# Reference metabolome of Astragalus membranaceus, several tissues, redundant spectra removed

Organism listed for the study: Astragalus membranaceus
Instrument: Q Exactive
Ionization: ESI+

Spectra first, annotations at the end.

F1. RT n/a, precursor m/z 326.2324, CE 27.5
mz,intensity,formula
326.2326,10,precursor
291.1952,7,C18H27O3+ (loss of H2O + NH3)
88.0763,100,C4H10NO+
71.0500,15,C4H7O+
70.0659,4,
53.0396,5,C4H5+
F2. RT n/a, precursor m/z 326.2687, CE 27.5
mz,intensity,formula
326.2692,43,precursor
309.2416,34,
308.2589,16,C19H34NO2+ (loss of H2O)
291.2313,18,C19H31O2+ (loss of H2O + NH3)
277.2159,80,C18H29O2+ (loss of CH7NO)
226.1801,23,C13H24NO2+
193.1221,17,
173.1169,16,C9H17O3+
161.1324,23,C12H17+
149.1327,14,C11H17+
147.1168,27,C11H15+
140.1433,41,C9H18N+
139.1120,29,C9H15O+
135.1171,19,C10H15+
133.1013,31,C10H13+
121.1017,26,C9H13+
119.0857,35,C9H11+
109.1017,47,C8H13+
107.0860,47,C8H11+
105.0703,30,C8H9+
97.1015,25,C7H13+
97.0655,16,C6H9O+
95.0861,64,C7H11+
95.0496,25,C6H7O+
93.0705,69,C7H9+
91.0549,26,C7H7+
83.0863,42,C6H11+
83.0498,20,C5H7O+
81.0706,100,C6H9+
79.0549,56,C6H7+
71.0864,20,C5H11+
69.0707,48,C5H9+
67.0551,86,C5H7+
57.0708,14,C4H9+
56.0504,20,C3H6N+
55.0552,39,C4H7+
F3. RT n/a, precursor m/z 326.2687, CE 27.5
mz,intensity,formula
326.2679,38,precursor
309.2409,22,
294.2130,18,
291.2319,28,C19H31O2+ (loss of H2O + NH3)
277.2161,82,C18H29O2+ (loss of CH7NO)
226.1803,69,C13H24NO2+
161.1326,17,C12H17+
151.1118,17,C10H15O+
149.1327,19,C11H17+
147.1168,24,C11H15+
140.1434,21,C9H18N+
139.1116,46,C9H15O+
135.1172,30,C10H15+
133.1013,36,C10H13+
125.0961,23,C8H13O+
121.1011,36,C9H13+
119.0858,23,C9H11+
109.1015,48,C8H13+
107.0860,61,C8H11+
105.0704,34,C8H9+
99.0810,32,C6H11O+
97.1016,32,C7H13+
97.0651,17,C6H9O+
95.0860,73,C7H11+
95.0497,22,C6H7O+
93.0704,91,C7H9+
91.0546,40,C7H7+
83.0862,50,C6H11+
83.0498,20,C5H7O+
81.0707,100,C6H9+
79.0550,66,C6H7+
71.0863,49,C5H11+
69.0707,44,C5H9+
67.0551,99,C5H7+
56.0504,27,C3H6N+
55.0552,49,C4H7+
F4. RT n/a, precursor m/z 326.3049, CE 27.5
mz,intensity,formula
326.3057,60,precursor
309.2790,8,C20H37O2+ (loss of NH3)
308.2942,19,C20H38NO+ (loss of H2O)
291.2682,47,C20H35O+ (loss of H2O + NH3)
273.2570,14,
191.1797,4,
149.1329,7,C11H17+
147.1168,7,C11H15+
137.1321,6,C10H17+
135.1168,24,C10H15+
133.1008,6,C10H13+
125.0962,6,C8H13O+
123.1173,14,C9H15+
121.1015,31,C9H13+
119.0857,7,C9H11+
111.1173,18,C8H15+
111.0806,8,C7H11O+
109.1016,36,C8H13+
107.0861,16,C8H11+
105.0704,5,C8H9+
100.0758,4,C5H10NO+
97.1018,60,C7H13+
97.0653,6,C6H9O+
95.0861,65,C7H11+
93.0703,28,C7H9+
91.0546,7,C7H7+
85.0656,4,C5H9O+
83.0863,71,C6H11+
81.0706,62,C6H9+
79.0550,9,C6H7+
71.0864,8,C5H11+
71.0497,4,
69.0707,100,C5H9+
67.0550,36,C5H7+
57.0707,14,C4H9+
55.0552,51,C4H7+
F5. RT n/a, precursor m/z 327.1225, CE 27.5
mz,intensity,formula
327.1225,100,precursor
312.0997,3,
311.0913,56,C18H15O5+ (loss of CH4)
297.0761,7,C17H13O5+ (loss of C2H6)
294.0886,10,C18H14O4+•
293.0807,23,C18H13O4+ (loss of CH6O)
283.0970,4,C17H15O4+ (loss of C2H4O)
266.0942,3,
265.0862,3,C17H13O3+ (loss of C2H6O2)
154.1227,2,
107.0858,2,
95.0860,2,C7H11+
81.0704,2,
67.0549,2,
F6. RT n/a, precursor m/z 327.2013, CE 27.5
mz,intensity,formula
327.2013,39,precursor
283.1749,3,
239.1488,3,
208.0290,9,
182.0495,9,
177.1122,13,C8H17O4+
147.0442,14,C9H7O2+
133.0861,42,C6H13O3+
119.0494,3,
89.0603,100,C4H9O2+
87.0449,3,
70.0659,4,
F7. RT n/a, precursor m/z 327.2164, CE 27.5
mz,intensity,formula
327.2172,15,precursor
309.2057,55,C18H29O4+ (loss of H2O)
291.1952,77,C18H27O3+ (loss of 2 H2O)
273.1839,26,
189.1124,30,C9H17O4+
187.1332,12,
169.1223,13,C10H17O2+
165.0912,5,C10H13O2+
163.1119,10,C11H15O+
147.0805,9,
145.1006,4,C11H13+
139.1120,5,
137.0962,15,C9H13O+
135.0807,9,C9H11O+
133.1014,10,C10H13+
125.0962,50,C8H13O+
123.1168,10,C9H15+
123.0807,100,C8H11O+
121.1014,11,C9H13+
119.0855,14,C9H11+
109.1013,8,C8H13+
107.0859,16,C8H11+
105.0705,9,C8H9+
97.1017,62,C7H13+
95.0860,33,C7H11+
95.0497,18,C6H7O+
93.0704,28,C7H9+
91.0547,4,C7H7+
83.0862,25,C6H11+
83.0501,6,
81.0706,25,C6H9+
79.0548,15,C6H7+
69.0706,8,C5H9+
69.0344,9,
67.0551,18,C5H7+
55.0552,26,C4H7+
F8. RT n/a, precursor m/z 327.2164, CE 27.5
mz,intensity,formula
309.2053,5,
295.1903,9,C17H27O4+ (loss of CH4O)
277.1797,57,C17H25O3+ (loss of CH6O2)
249.1860,5,C16H25O2+ (loss of C2H6O3)
231.1747,6,C16H23O+ (loss of C2H8O4)
203.1788,5,C15H23+
175.1120,6,C12H15O+
161.1326,2,
161.0962,5,C11H13O+
151.0756,2,
149.0964,2,
147.1167,5,C11H15+
137.0598,100,C8H9O2+
135.1167,2,
133.1010,3,
121.1012,2,
111.0442,11,C6H7O2+
109.0652,2,
107.0858,2,
95.0861,7,C7H11+
81.0707,12,C6H9+
69.0706,5,C5H9+
67.0550,2,
F9. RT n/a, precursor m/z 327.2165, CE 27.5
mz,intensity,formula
327.2121,29,
309.2057,75,C18H29O4+ (loss of H2O)
291.1951,100,C18H27O3+ (loss of 2 H2O)
281.2230,10,
273.1859,34,C18H25O2+ (loss of 3 H2O)
221.1531,23,C14H21O2+
149.0964,26,C10H13O+
145.1015,8,C11H13+
135.0809,9,C9H11O+
133.1014,17,C10H13+
131.0856,17,C10H11+
125.0965,38,C8H13O+
123.0804,18,C8H11O+
121.1012,21,C9H13+
119.0859,29,C9H11+
109.1013,17,C8H13+
109.0651,21,C7H9O+
107.0862,29,C8H11+
107.0496,8,C7H7O+
105.0705,16,C8H9+
99.0809,37,C6H11O+
97.1017,16,C7H13+
97.0652,23,C6H9O+
95.0860,30,C7H11+
95.0495,9,C6H7O+
93.0705,36,C7H9+
91.0549,21,C7H7+
85.0653,16,C5H9O+
83.0860,19,C6H11+
83.0498,16,C5H7O+
81.0707,54,C6H9+
79.0548,23,C6H7+
69.0705,23,C5H9+
67.0551,28,C5H7+
57.0343,27,C3H5O+
55.0552,9,C4H7+
F10. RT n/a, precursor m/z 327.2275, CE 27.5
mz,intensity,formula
327.2318,15,precursor
309.2169,51,C17H29N2O3+ (loss of H2O)
291.1942,20,
281.2222,100,C16H29N2O2+ (loss of CH2O2)
264.1957,26,C16H26NO2+ (loss of CH5NO2)
247.1693,51,C16H23O2+ (loss of CH8N2O2)
246.1851,11,C16H24NO+ (loss of CH7NO3)
229.1590,26,C16H21O+ (loss of CH10N2O3)
211.1481,29,C16H19+
201.1635,15,C15H21+
187.1480,15,C14H19+
177.0540,13,C10H9O3+
163.1118,28,C11H15O+
149.0960,24,C10H13O+
145.1013,33,C11H13+
135.1168,10,C10H15+
135.0806,18,C9H11O+
133.1012,11,C10H13+
131.0853,17,C10H11+
123.0807,11,C8H11O+
121.1012,14,C9H13+
121.0650,17,C8H9O+
119.0858,18,C9H11+
109.1015,11,C8H13+
107.0860,10,C8H11+
105.0703,9,C8H9+
99.0809,23,C6H11O+
97.0652,11,C6H9O+
95.0858,16,C7H11+
93.0705,16,C7H9+
91.0549,12,C7H7+
81.0707,27,C6H9+
79.0549,12,C6H7+
69.0707,16,C5H9+
67.0551,18,C5H7+
57.0345,13,C3H5O+
F11. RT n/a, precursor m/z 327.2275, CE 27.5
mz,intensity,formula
327.2288,24,precursor
309.2177,14,C17H29N2O3+ (loss of H2O)
291.2019,5,
204.0658,3,
171.1492,42,C9H19N2O+
157.1338,9,C8H17N2O+
154.1227,100,C9H16NO+
140.1071,15,C8H14NO+
137.0963,4,C9H13O+
123.0809,3,
119.0860,2,
111.0809,4,C7H11O+
109.1015,12,C8H13+
107.0859,4,C8H11+
97.1018,4,C7H13+
95.0861,7,C7H11+
93.0704,4,C7H9+
91.0548,2,
83.0863,9,C6H11+
81.0705,7,C6H9+
69.0707,7,C5H9+
67.0550,5,C5H7+
56.0504,7,C3H6N+
55.0551,4,
F12. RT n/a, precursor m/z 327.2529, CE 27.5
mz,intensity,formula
309.2420,55,C19H33O3+ (loss of H2O)
295.2267,54,C18H31O3+ (loss of CH4O)
277.2160,100,C18H29O2+ (loss of CH6O2)
173.1180,21,C9H17O3+
151.1122,15,C10H15O+
149.1326,15,C11H17+
147.1169,18,C11H15+
139.1115,16,C9H15O+
137.0960,22,C9H13O+
135.1170,21,C10H15+
133.1015,17,C10H13+
125.0961,28,C8H13O+
123.1170,11,C9H15+
123.0806,17,C8H11O+
121.1011,27,C9H13+
119.0857,26,C9H11+
111.0808,13,C7H11O+
109.1015,73,C8H13+
107.0859,36,C8H11+
105.0702,16,C8H9+
97.1017,35,C7H13+
97.0655,17,C6H9O+
95.0862,53,C7H11+
95.0495,11,C6H7O+
93.0705,53,C7H9+
91.0546,19,C7H7+
83.0862,33,C6H11+
83.0498,13,C5H7O+
81.0706,76,C6H9+
79.0550,39,C6H7+
71.0863,12,C5H11+
69.0707,46,C5H9+
67.0551,78,C5H7+
57.0707,10,C4H9+
55.0552,29,C4H7+
55.0188,17,C3H3O+
F13. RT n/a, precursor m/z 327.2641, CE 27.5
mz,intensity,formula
327.2643,97,precursor
310.2375,100,C18H32NO3+ (loss of NH3)
309.2181,11,
293.2115,15,
275.2003,29,
264.2324,10,C17H30NO+ (loss of CH5NO2)
247.2059,14,C17H27O+ (loss of CH8N2O2)
246.2212,18,C17H28N+ (loss of CH7NO3)
198.1488,10,C11H20NO2+
181.1221,11,C11H17O2+
171.1493,29,C9H19N2O+
159.1170,10,C12H15+
154.1228,81,C9H16NO+
153.1271,10,C10H17O+
149.1326,12,C11H17+
147.1167,15,C11H15+
145.1014,10,C11H13+
139.0756,19,C8H11O2+
137.0600,14,C8H9O2+
135.1169,40,C10H15+
133.1011,14,C10H13+
123.1173,13,C9H15+
121.1015,19,C9H13+
111.0809,11,C7H11O+
109.1016,38,C8H13+
107.0859,25,C8H11+
97.1017,10,C7H13+
97.0653,10,C6H9O+
95.0861,57,C7H11+
93.0704,15,C7H9+
83.0863,24,C6H11+
81.0706,41,C6H9+
79.0549,11,C6H7+
69.0707,20,C5H9+
67.0551,31,C5H7+
55.0552,10,C4H7+
F14. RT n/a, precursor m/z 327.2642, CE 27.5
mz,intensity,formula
327.2644,100,precursor
310.2377,96,C18H32NO3+ (loss of NH3)
293.2111,35,
292.2269,22,C18H30NO2+ (loss of H2O + NH3)
275.2006,15,
265.2155,9,
247.2055,8,C17H27O+ (loss of CH8N2O2)
246.2224,9,C17H28N+ (loss of CH7NO3)
229.1953,6,C17H25+ (loss of CH10N2O3)
184.1333,16,C10H18NO2+
170.1178,17,C9H16NO2+
167.1063,7,C10H15O2+
153.0910,9,C9H13O2+
147.1168,9,C11H15+
139.1120,7,C9H15O+
138.1280,10,C9H16N+
135.1169,8,C10H15+
133.1015,12,C10H13+
131.0856,6,C10H11+
124.1124,8,C8H14N+
123.1171,7,C9H15+
121.1015,22,C9H13+
119.0859,7,C9H11+
109.1015,21,C8H13+
107.0861,16,C8H11+
105.0703,8,C8H9+
97.1016,5,C7H13+
97.0652,6,C6H9O+
95.0861,26,C7H11+
93.0705,14,C7H9+
91.0547,6,C7H7+
83.0862,6,C6H11+
81.0707,29,C6H9+
79.0549,11,C6H7+
69.0707,10,C5H9+
67.0551,19,C5H7+
F15. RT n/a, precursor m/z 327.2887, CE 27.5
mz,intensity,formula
327.2893,31,precursor
309.2785,58,C20H37O2+ (loss of H2O)
297.2788,8,
291.2685,25,C20H35O+ (loss of 2 H2O)
291.1950,10,
279.2684,9,
167.1431,12,C11H19O+
163.1479,7,C12H19+
149.1326,49,C11H17+
147.1169,9,C11H15+
137.1327,18,C10H17+
135.1166,12,C10H15+
125.0965,8,C8H13O+
123.1170,38,C9H15+
121.1016,28,C9H13+
119.0857,8,C9H11+
111.0808,47,C7H11O+
109.1016,43,C8H13+
107.0860,47,C8H11+
105.0703,11,
99.0808,9,C6H11O+
97.1016,15,C7H13+
97.0653,23,C6H9O+
95.0860,100,C7H11+
93.0704,37,C7H9+
91.0546,7,
85.0655,22,C5H9O+
83.0863,33,C6H11+
81.0706,82,C6H9+
79.0550,10,C6H7+
71.0499,9,C4H7O+
69.0707,48,C5H9+
67.0552,24,C5H7+
59.0499,7,
57.0707,8,C4H9+
55.0552,19,C4H7+
F16. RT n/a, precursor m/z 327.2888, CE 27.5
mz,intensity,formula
327.2892,36,precursor
309.2785,28,C20H37O2+ (loss of H2O)
297.2798,2,
291.2682,15,C20H35O+ (loss of 2 H2O)
213.1846,20,
195.1743,11,
177.1636,14,C13H21+
163.1482,12,C12H19+
149.1327,31,C11H17+
147.1167,3,C11H15+
139.1118,4,C9H15O+
137.1324,20,C10H17+
135.1171,16,C10H15+
133.1011,4,C10H13+
125.0964,4,C8H13O+
123.1170,28,C9H15+
121.1013,39,C9H13+
119.0858,4,C9H11+
113.0965,3,C7H13O+
111.1174,5,C8H15+
111.0807,31,C7H11O+
109.1016,44,C8H13+
107.0860,36,C8H11+
105.0705,7,C8H9+
99.0810,29,C6H11O+
97.1018,11,C7H13+
95.0861,76,C7H11+
93.0704,33,C7H9+
85.0654,69,C5H9O+
83.0863,16,C6H11+
81.0706,100,C6H9+
79.0548,10,C6H7+
69.0706,37,C5H9+
67.0551,19,C5H7+
57.0707,8,C4H9+
55.0551,9,C4H7+
F17. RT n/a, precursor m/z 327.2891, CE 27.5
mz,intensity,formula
327.2897,39,precursor
309.2788,27,C20H37O2+ (loss of H2O)
297.2795,6,
291.2684,13,C20H35O+ (loss of 2 H2O)
291.1951,3,
213.1848,22,
195.1749,8,C13H23O+
177.1644,12,C13H21+
163.1480,13,C12H19+
149.1326,32,C11H17+
137.1328,13,C10H17+
135.1170,18,C10H15+
133.1014,7,C10H13+
125.0963,7,C8H13O+
123.1170,30,C9H15+
121.1013,35,C9H13+
119.0859,10,C9H11+
113.0964,4,C7H13O+
111.1170,7,C8H15+
111.0807,20,C7H11O+
109.1016,42,C8H13+
107.0859,41,C8H11+
105.0703,7,
99.0810,31,C6H11O+
97.1017,11,C7H13+
95.0861,72,C7H11+
93.0704,28,C7H9+
91.0549,3,
85.0654,57,C5H9O+
83.0862,18,C6H11+
81.0706,100,C6H9+
79.0550,9,C6H7+
69.0708,38,C5H9+
67.0551,19,C5H7+
57.0707,7,C4H9+
55.0552,13,C4H7+
F18. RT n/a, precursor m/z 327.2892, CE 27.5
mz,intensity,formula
327.2905,43,precursor
309.2789,34,C20H37O2+ (loss of H2O)
297.2791,40,C19H37O2+ (loss of CH2O)
291.2672,17,
273.2581,7,C20H33+ (loss of 3 H2O)
163.1481,10,C12H19+
161.1326,4,
149.1327,11,C11H17+
147.1171,4,
139.1118,10,C9H15O+
137.1327,19,C10H17+
135.1170,10,C10H15+
133.1015,7,C10H13+
123.1170,14,C9H15+
121.1014,17,C9H13+
119.0858,7,C9H11+
111.1171,19,C8H15+
111.0806,4,
109.1017,30,C8H13+
107.0861,20,C8H11+
105.0704,8,C8H9+
99.0809,14,C6H11O+
97.1017,10,C7H13+
97.0654,4,
95.0861,53,C7H11+
93.0705,19,C7H9+
91.0547,7,C7H7+
85.0654,11,C5H9O+
83.0862,24,C6H11+
81.0707,58,C6H9+
79.0551,7,C6H7+
69.0707,100,C5H9+
67.0551,11,C5H7+
59.0501,4,
57.0708,10,C4H9+
55.0552,16,C4H7+

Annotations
F1 (326.2324): The ion is C18H32NO4+.
F2 (326.2687): The ion is C19H36NO3+.
F3 (326.2687): The ion is C19H36NO3+.
F4 (326.3049): The ion is C20H40NO2+.
F5 (327.1225): The ion is C19H19O5+. Class: Flavonoids.
F6 (327.2013): C14H30O8, seen as [M+H]+; assigned to heptaethylene glycol, OCCOCCOCCOCCOCCOCCOCCO. Class: Organooxygen compounds.
Possible structures for C14H30O8 [M+H]+ (probability): 0.95 heptaethylene glycol, OCCOCCOCCOCCOCCOCCOCCO | 0.05 none of these
F7 (327.2164): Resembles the [M+H-2H2O]+ spectrum of FA 18:2;O3 (m/z 293.2111); the precursor differs by +H2O2. 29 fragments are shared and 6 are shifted. Ion formula C18H31O5+. Treat the relationship as a lead only.
F8 (327.2164): The ion is C18H31O5+.
F9 (327.2165): The ion is C18H31O5+.
F10 (327.2275): The ion is C17H31N2O4+.
F11 (327.2275): The ion is C17H31N2O4+.
F12 (327.2529): Likely formula C19H34O4 ([M+H]+, ion C19H35O4+). Class: Fatty Acyls.
Possible structures for C19H34O4 [M+H]+ (probability): 0.12 CCCCCC(=O)CCCC(=O)CCCCCCCC(=O)OC (in silico) | 0.88 none of these
F13 (327.2641): The ion is C18H35N2O3+.
F14 (327.2642): The ion is C18H35N2O3+.
F15 (327.2887): Level 3: related to FA 18:1, with +C2H4O (+44.0262 Da). (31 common, 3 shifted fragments) So [M+H]+ of C20H38O3. The link is tentative.
F16 (327.2888): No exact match. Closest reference: FA 18:1;O2 ([M+H-H2O]+ 297.2424), shifted by +30.0470 (+C2H6). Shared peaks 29, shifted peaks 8. Ion formula C20H39O3+. The scaffold is a hypothesis.
F17 (327.2891): Level 3: related to FA 18:1, with +C2H4O (+44.0262 Da). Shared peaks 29, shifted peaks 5. Likely C20H38O3, observed as [M+H]+. The scaffold is a hypothesis.
F18 (327.2892): The ion is C20H39O3+.
